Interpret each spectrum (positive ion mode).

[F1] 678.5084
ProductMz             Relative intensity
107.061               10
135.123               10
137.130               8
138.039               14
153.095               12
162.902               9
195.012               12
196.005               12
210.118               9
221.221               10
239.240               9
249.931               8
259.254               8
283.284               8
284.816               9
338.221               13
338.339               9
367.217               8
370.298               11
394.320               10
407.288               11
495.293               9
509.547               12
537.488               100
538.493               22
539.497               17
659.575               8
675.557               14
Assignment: Level 3: PE 31:0 | C36H72NO8P | [M+H]+. It comes off at 8.4 min.
Fragment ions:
  138.039: C3H8NO5+
  338.339: C22H44NO+
  537.488: C34H65O4+ (C2H8NO4P lost)

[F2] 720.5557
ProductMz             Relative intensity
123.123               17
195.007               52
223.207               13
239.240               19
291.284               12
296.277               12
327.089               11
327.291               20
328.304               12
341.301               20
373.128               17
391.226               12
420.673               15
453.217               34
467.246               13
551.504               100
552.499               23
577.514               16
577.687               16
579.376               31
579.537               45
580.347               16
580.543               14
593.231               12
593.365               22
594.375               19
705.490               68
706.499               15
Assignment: phosphatidylethanolamine; PE 34:0; C39H78NO8P; [M+H]+. It comes off at 8.6 min.
Fragment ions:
  551.504: C35H67O4+ (C4H12NO4P lost)
  552.499: C34H66NO4+ (C5H13O4P lost)
  579.537: C37H71O4+ (C2H8NO4P lost)

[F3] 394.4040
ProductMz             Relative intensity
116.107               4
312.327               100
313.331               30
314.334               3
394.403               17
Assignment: Ion C26H52NO+, likely [M+H]+ of C26H51NO; structure open. It comes off at 9.3 min.
Possible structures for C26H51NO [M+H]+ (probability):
  CCCCCCCCCCCCCCCCCCCC(=O)NC1CCCCC1 (in silico): 0.17
  not listed: 0.83
Fragment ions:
  312.327: C20H42NO+ (C6H10 lost)
  394.403: precursor

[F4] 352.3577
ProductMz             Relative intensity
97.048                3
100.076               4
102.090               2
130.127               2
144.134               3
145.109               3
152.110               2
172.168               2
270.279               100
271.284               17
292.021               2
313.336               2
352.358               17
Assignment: Ion C23H46NO+, likely [M+H]+ of C23H45NO; structure open. It comes off at 8.6 min.
Possible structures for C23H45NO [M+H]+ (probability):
  N-cyclohexylheptadecanamide, CCCCCCCCCCCCCCCCC(=O)NC1CCCCC1: 0.25
  CCCCCCCCCCCCCCCC(=O)N(C)C1CCCCC1 (in silico): 0.04
  not listed: 0.71
Fragment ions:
  270.279: C17H36NO+ (C6H10 lost)
  352.358: precursor

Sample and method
Instrument: maXis
Method: C18 UHPLC, maXis Q-TOF ESI
Run type: blank
Dataset: 20180213 NSF FGA metadata MassIVE
